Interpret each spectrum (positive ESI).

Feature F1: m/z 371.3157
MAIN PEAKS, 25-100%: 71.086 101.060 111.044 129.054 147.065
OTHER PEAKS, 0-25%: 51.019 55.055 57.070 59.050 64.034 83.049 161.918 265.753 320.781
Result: Level 2: Di(2-ethylhexyl) adipate | C22H42O4 | [M+H]+ | CCCCC(CC)COC(=O)CCCCC(=O)OCC(CC)CCCC. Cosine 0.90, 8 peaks. Observed at 6.8 min.
Annotated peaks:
  147.065 C6H11O4+
  129.054 C6H9O3+
  111.044 C6H7O2+
  101.060 C5H9O2+
  83.049 C5H7O+
  71.086 C5H11+
  57.070 C4H9+ (piece *CCCC)
  55.055 C4H7+

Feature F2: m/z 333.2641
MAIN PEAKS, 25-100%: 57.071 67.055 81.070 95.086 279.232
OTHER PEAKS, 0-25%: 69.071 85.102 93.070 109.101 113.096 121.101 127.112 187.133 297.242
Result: Likely formula C18H36O5 ([M+H]+, ion C18H37O5+). Estimated probability 0.96. Observed at 3.4 min.
Structure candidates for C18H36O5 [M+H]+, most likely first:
  CCCCCC(O)C(O)CC(O)CCCCCCCCC(=O)O (in silico): 0.05
  9,10,13-trihydroxystearic acid, CCCCCC(O)CCC(O)C(O)CCCCCCCC(=O)O: 0.04
  9,12,13-trihydroxyoctadecanoic acid, CCCCCC(O)C(O)CCC(O)CCCCCCCC(=O)O (in silico): 0.03
  not listed: 0.88
Annotated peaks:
  297.242 C18H33O3+ (2 H2O lost)
  279.232 C18H31O2+ (3 H2O lost)
  187.133 C10H19O3+
  127.112 C8H15O+
  121.101 C9H13+
  113.096 C7H13O+
  109.101 C8H13+
  95.086 C7H11+
  93.070 C7H9+
  85.102 C6H13+
  81.070 C6H9+
  69.071 C5H9+
  67.055 C5H7+
  57.071 C4H9+

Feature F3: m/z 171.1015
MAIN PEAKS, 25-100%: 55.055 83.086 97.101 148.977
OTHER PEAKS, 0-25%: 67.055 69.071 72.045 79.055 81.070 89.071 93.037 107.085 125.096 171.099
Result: The ion is C9H15O3+. Estimated probability 1.00. Observed at 1.8 min.
Annotated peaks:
  125.096 C8H13O+ (CH2O2 lost)
  107.085 C8H11+ (CH2O2 + H2O lost)
  97.101 C7H13+ (C2H2O3 lost)
  83.086 C6H11+ (C3H4O3 lost)
  81.070 C6H9+ (C3H6O3 lost)
  79.055 C6H7+ (C3H8O3 lost)
  69.071 C5H9+
  67.055 C5H7+
  55.055 C4H7+

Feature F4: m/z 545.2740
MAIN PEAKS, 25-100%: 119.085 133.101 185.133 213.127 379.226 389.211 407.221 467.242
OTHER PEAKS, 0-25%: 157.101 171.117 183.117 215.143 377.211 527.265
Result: Likely formula C30H40O9 ([M+H]+, ion C30H41O9+). Estimated probability 0.96. Observed at 2.7 min.
Annotated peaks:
  527.265 C30H39O8+ (H2O lost)
  467.242 C28H35O6+ (C2H6O3 lost)
  407.221 C26H31O4+
  379.226 C25H31O3+
  377.211 C25H29O3+
  215.143 C15H19O+
  213.127 C15H17O+
  185.133 C14H17+
  183.117 C14H15+
  171.117 C13H15+
  157.101 C12H13+
  133.101 C10H13+
  119.085 C9H11+

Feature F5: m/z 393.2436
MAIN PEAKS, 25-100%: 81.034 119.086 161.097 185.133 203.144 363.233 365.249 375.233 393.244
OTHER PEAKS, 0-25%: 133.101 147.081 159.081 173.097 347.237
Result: The ion is C26H33O3+. Estimated probability 1.00. Observed at 4.3 min.
Annotated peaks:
  393.244 C26H33O3+ precursor
  375.233 C26H31O2+ (H2O lost)
  365.249 C25H33O2+ (CO lost)
  363.233 C25H31O2+ (CH2O lost)
  347.237 C25H31O+ (CH2O2 lost)
  203.144 C14H19O+
  185.133 C14H17+
  173.097 C12H13O+
  161.097 C11H13O+
  159.081 C11H11O+
  147.081 C10H11O+
  133.101 C10H13+
  119.086 C9H11+
  81.034 C5H5O+

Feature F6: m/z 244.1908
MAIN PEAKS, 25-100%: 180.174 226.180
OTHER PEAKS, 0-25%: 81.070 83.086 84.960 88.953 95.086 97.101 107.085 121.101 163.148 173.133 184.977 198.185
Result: Likely formula C13H25NO3 ([M+H]+, ion C13H26NO3+). Likely class: Fatty Acyls. Estimated probability 0.95. Observed at 2.7 min.
Structure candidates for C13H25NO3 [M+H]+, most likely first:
  13-amino-13-oxotridecanoic acid, NC(=O)CCCCCCCCCCCC(=O)O (in silico): 0.21
  not listed: 0.79
Annotated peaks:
  226.180 C13H24NO2+ (H2O lost)
  198.185 C12H24NO+ (CH2O2 lost)
  180.174 C12H22N+ (CH2O2 + H2O lost)
  173.133 C13H17+ (H9NO3 lost)
  163.148 C12H19+ (CH7NO3 lost)
  121.101 C9H13+
  107.085 C8H11+
  97.101 C7H13+
  95.086 C7H11+
  83.086 C6H11+
  81.070 C6H9+

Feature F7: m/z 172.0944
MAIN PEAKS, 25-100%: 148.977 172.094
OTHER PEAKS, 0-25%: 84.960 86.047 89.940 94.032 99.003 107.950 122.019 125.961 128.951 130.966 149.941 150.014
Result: Not annotated. Observed at 3.6 min.

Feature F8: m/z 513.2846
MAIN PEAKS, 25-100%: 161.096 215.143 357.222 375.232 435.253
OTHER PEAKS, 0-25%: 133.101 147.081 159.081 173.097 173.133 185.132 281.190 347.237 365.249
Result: Likely formula C30H40O7 ([M+H]+, ion C30H41O7+). Estimated probability 0.97. Observed at 4.4 min.
Annotated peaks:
  435.253 C28H35O4+ (C2H6O3 lost)
  375.232 C26H31O2+
  365.249 C25H33O2+
  347.237 C25H31O+
  281.190 C20H25O+
  215.143 C15H19O+
  185.132 C14H17+
  173.133 C13H17+
  173.097 C12H13O+
  161.096 C11H13O+
  159.081 C11H11O+
  147.081 C10H11O+
  133.101 C10H13+

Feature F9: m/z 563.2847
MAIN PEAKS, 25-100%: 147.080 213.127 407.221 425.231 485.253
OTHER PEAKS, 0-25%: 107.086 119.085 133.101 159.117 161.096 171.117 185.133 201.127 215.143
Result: Likely formula C30H42O10 ([M+H]+, ion C30H43O10+). Estimated probability 0.96. Observed at 2.5 min.
Annotated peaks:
  485.253 C28H37O7+ (C2H6O3 lost)
  425.231 C26H33O5+
  215.143 C15H19O+
  213.127 C15H17O+
  201.127 C14H17O+
  185.133 C14H17+
  171.117 C13H15+
  161.096 C11H13O+
  159.117 C12H15+
  147.080 C10H11O+
  133.101 C10H13+
  119.085 C9H11+
  107.086 C8H11+

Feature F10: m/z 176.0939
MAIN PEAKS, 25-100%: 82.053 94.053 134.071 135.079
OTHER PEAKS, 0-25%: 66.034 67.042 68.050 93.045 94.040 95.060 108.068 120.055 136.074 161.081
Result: The ion is C8H10N5+. Estimated probability 0.99. Observed at 7.6 min.
Annotated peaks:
  135.079 C7H9N3+•
  134.071 C7H8N3+ (CH2N2 lost)
  120.055 C6H6N3+ (C2H4N2 lost)
  108.068 C6H8N2+•
  95.060 C5H7N2+ (C3H3N3 lost)
  94.053 C5H6N2+•
  94.040 C4H4N3+ (C4H6N2 lost)
  93.045 C5H5N2+ (C3H5N3 lost)
  68.050 C4H6N+
  66.034 C4H4N+

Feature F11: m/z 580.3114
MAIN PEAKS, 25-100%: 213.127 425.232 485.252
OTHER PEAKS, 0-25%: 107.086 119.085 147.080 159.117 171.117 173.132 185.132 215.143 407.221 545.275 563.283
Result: Likely formula C30H42O10 ([M+NH4]+, ion C30H46NO10+). Estimated probability 1.00. Observed at 2.5 min.
Annotated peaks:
  563.283 C30H43O10+ (NH3 lost)
  545.275 C30H41O9+ (H2O + NH3 lost)
  485.252 C28H37O7+ (C2H9NO3 lost)
  215.143 C15H19O+
  213.127 C15H17O+
  185.132 C14H17+
  173.132 C13H17+
  171.117 C13H15+
  159.117 C12H15+
  147.080 C10H11O+
  119.085 C9H11+
  107.086 C8H11+

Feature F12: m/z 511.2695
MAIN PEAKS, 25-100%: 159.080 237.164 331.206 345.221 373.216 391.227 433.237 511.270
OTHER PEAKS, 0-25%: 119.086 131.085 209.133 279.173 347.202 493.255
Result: The ion is C30H39O7+. Estimated probability 0.91. Observed at 4.2 min.
Structure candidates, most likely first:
  CC(=O)OC1C=CC2(C)C(CC(OC(C)=O)C3(C)C4=CC(=O)OC(c5ccoc5)C4(C)CCC23)C1(C)C as [M+H]+: 0.18
  CC(=O)OC1CC(O)C2(C)C3C(OCC13C)C(O)C1(C)C3=CCC(c4ccoc4)C3(C)C(OC(C)=O)CC12 as [M+H-H2O]+: 0.05
  not listed: 0.77
Annotated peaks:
  511.270 C30H39O7+ precursor
  493.255 C30H37O6+ (H2O lost)
  433.237 C28H33O4+ (C2H6O3 lost)
  391.227 C26H31O3+
  373.216 C26H29O2+
  347.202 C24H27O2+
  345.221 C25H29O+
  331.206 C24H27O+
  279.173 C20H23O+
  237.164 C18H21+
  209.133 C16H17+
  159.080 C11H11O+
  131.085 C10H11+
  119.086 C9H11+

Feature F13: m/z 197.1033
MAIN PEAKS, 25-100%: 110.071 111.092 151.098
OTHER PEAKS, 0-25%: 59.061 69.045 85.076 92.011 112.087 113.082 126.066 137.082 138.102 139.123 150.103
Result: The ion is C8H13N4O2+. Estimated probability 0.99. Observed at 8.1 min.
Annotated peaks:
  151.098 C7H11N4+ (CH2O2 lost)
  138.102 C7H12N3+ (CHNO2 lost)
  137.082 C6H9N4+ (C2H4O2 lost)
  126.066 C5H8N3O+ (C3H5NO lost)
  113.082 C4H9N4+ (C4H4O2 lost)
  112.087 C5H10N3+ (C3H3NO2 lost)
  111.092 C6H11N2+ (C2H2N2O2 lost)
  110.071 C5H8N3+ (C3H5NO2 lost)
  85.076 C4H9N2+
  69.045 C3H5N2+
  59.061 C2H7N2+

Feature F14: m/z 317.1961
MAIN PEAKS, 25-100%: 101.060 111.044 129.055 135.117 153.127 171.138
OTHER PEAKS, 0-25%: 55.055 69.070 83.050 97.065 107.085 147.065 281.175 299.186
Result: The ion is C16H29O6+. Estimated probability 1.00. Observed at 3.2 min.
Annotated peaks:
  299.186 C16H27O5+ (H2O lost)
  281.175 C16H25O4+ (2 H2O lost)
  171.138 C10H19O2+
  153.127 C10H17O+
  147.065 C6H11O4+
  135.117 C10H15+
  129.055 C6H9O3+
  111.044 C6H7O2+
  107.085 C8H11+
  101.060 C5H9O2+
  97.065 C6H9O+
  83.050 C5H7O+
  69.070 C5H9+
  55.055 C4H7+

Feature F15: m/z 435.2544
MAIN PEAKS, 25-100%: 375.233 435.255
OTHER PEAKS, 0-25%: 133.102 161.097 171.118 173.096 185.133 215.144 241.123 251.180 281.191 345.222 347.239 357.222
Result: The ion is C28H35O4+. Estimated probability 0.96. Observed at 4.3 min.
Annotated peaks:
  435.255 C28H35O4+ precursor
  375.233 C26H31O2+ (C2H4O2 lost)
  357.222 C26H29O+ (C2H6O3 lost)
  347.239 C25H31O+ (C3H4O3 lost)
  345.222 C25H29O+ (C3H6O3 lost)
  281.191 C20H25O+
  251.180 C19H23+
  241.123 C16H17O2+
  215.144 C15H19O+
  185.133 C14H17+
  173.096 C12H13O+
  171.118 C13H15+
  161.097 C11H13O+
  133.102 C10H13+

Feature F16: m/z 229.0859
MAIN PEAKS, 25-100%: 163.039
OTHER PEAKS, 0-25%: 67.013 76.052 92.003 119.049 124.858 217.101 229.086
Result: The ion is C14H13O3+. Estimated probability 0.91. Observed at 5.0 min.
Structure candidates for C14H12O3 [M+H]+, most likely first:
  7-(2-methylbut-3-yn-2-yloxy)chromen-2-one, C#CC(C)(C)Oc1ccc2ccc(=O)oc2c1: 0.11
  7-pent-4-ynoxychromen-2-one, C#CCCCOc1ccc2ccc(=O)oc2c1: 0.03
  7-(3-methylbuta-1,3-dienoxy)chromen-2-one, C=C(C)C=COc1ccc2ccc(=O)oc2c1: 0.03
  not listed: 0.83
Annotated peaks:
  229.086 C14H13O3+ precursor
  163.039 C9H7O3+ (C5H6 lost)
  119.049 C8H7O+

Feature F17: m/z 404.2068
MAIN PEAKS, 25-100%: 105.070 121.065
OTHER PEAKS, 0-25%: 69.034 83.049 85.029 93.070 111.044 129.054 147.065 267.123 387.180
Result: Likely formula C22H26O6 ([M+NH4]+, ion C22H30NO6+). Estimated probability 0.98. Observed at 3.4 min.
Structure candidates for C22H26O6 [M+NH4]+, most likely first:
  Cc1ccc(C2OC3COC(c4ccc(C)cc4)OC3C(C(O)CO)O2)cc1: 0.47
  Cc1ccc(C2OCC(C(O)C(O)C3COC(c4ccc(C)cc4)O3)O2)cc1: 0.09
  Cc1ccccc1C1OC2COC(c3ccccc3C)OC2C(C(O)CO)O1: 0.04
  Cc1ccc(C2OCC(C3OC(c4ccc(C)cc4)OC3C(O)CO)O2)cc1: 0.03
  not listed: 0.37
Annotated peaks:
  387.180 C22H27O6+ (NH3 lost)
  267.123 C14H19O5+
  147.065 C6H11O4+
  129.054 C6H9O3+
  121.065 C8H9O+
  111.044 C6H7O2+
  105.070 C8H9+
  93.070 C7H9+
  85.029 C4H5O2+
  83.049 C5H7O+
  69.034 C4H5O+

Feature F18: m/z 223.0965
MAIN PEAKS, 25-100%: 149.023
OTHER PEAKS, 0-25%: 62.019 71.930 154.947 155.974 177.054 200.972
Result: C12H14O4, seen as [M+H]+; assigned to Diethyl phthalate, CCOC(=O)c1ccccc1C(=O)OCC. Estimated probability 0.90. Observed at 3.2 min.
Structure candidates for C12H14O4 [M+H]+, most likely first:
  Diethyl phthalate, CCOC(=O)c1ccccc1C(=O)OCC: 0.90
  3,3-diethoxy-2-benzofuran-1-one, CCOC1(OCC)OC(=O)c2ccccc21: 0.05
  not listed: 0.05
Annotated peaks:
  177.054 C10H9O3+ (C2H6O lost)
  149.023 C8H5O3+ (C4H10O lost)

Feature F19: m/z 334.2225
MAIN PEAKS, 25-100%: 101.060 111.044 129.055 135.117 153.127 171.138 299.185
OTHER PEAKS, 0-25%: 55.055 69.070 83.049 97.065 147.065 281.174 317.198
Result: Likely formula C16H28O6 ([M+NH4]+, ion C16H32NO6+). Estimated probability 0.98. Observed at 3.2 min.
Structure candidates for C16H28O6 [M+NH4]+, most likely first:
  O=C(O)CCCCCCCCCOC(=O)CCCCC(=O)O (in silico): 0.17
  not listed: 0.83
Annotated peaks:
  317.198 C16H29O6+ (NH3 lost)
  299.185 C16H27O5+ (H2O + NH3 lost)
  281.174 C16H25O4+ (2 H2O + NH3 lost)
  171.138 C10H19O2+
  153.127 C10H17O+
  147.065 C6H11O4+
  135.117 C10H15+
  129.055 C6H9O3+
  111.044 C6H7O2+
  101.060 C5H9O2+
  97.065 C6H9O+
  83.049 C5H7O+
  69.070 C5H9+
  55.055 C4H7+

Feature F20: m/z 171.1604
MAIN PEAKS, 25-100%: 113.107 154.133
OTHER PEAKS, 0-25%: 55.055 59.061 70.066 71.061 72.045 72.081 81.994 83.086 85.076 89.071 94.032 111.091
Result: Likely formula C8H18N4 ([M+H]+, ion C8H19N4+). Estimated probability 0.85. Observed at 6.5 min.
Annotated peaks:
  154.133 C8H16N3+ (NH3 lost)
  113.107 C6H13N2+ (C2H6N2 lost)
  111.091 C6H11N2+ (C2H8N2 lost)
  85.076 C4H9N2+ (C4H10N2 lost)
  83.086 C6H11+ (C2H8N4 lost)
  72.081 C4H10N+ (C4H9N3 lost)
  71.061 C3H7N2+
  70.066 C4H8N+
  59.061 C2H7N2+
  55.055 C4H7+

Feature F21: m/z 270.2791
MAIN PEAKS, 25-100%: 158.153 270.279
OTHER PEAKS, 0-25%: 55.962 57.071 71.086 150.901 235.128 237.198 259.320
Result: Likely formula C17H35NO ([M+H]+, ion C17H36NO+). Estimated probability 0.96. Observed at 5.9 min.
Structure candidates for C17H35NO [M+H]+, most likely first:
  N,N-bis(2-ethylhexyl)formamide, CCCCC(CC)CN(C=O)CC(CC)CCCC: 0.28
  N,N-dioctylformamide, CCCCCCCCN(C=O)CCCCCCCC: 0.06
  N-octylnonanamide, CCCCCCCCNC(=O)CCCCCCCC: 0.04
  not listed: 0.62
Annotated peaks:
  270.279 C17H36NO+ precursor
  158.153 C9H20NO+
  71.086 C5H11+
  57.071 C4H9+

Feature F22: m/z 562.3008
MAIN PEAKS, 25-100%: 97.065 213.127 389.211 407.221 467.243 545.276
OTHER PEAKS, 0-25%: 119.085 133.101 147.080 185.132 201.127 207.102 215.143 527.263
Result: Likely formula C30H40O9 ([M+NH4]+, ion C30H44NO9+). Estimated probability 1.00. Observed at 2.9 min.
Annotated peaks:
  545.276 C30H41O9+ (NH3 lost)
  527.263 C30H39O8+ (H2O + NH3 lost)
  467.243 C28H35O6+ (C2H9NO3 lost)
  215.143 C15H19O+
  213.127 C15H17O+
  207.102 C12H15O3+
  201.127 C14H17O+
  185.132 C14H17+
  147.080 C10H11O+
  133.101 C10H13+
  119.085 C9H11+
  97.065 C6H9O+

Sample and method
Mass spectrometer: LTQ Orbitrap
Preparation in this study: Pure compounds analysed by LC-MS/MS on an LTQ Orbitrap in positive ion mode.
Method: LTQ Orbitrap, positive mode
Run type: standard
Material: pure plant-isolated natural compound
Study: MSMS-Chooser-[PF078-Stds-01]
Keywords: Natural produtcs, Plant isolated compounds, Pure compounds
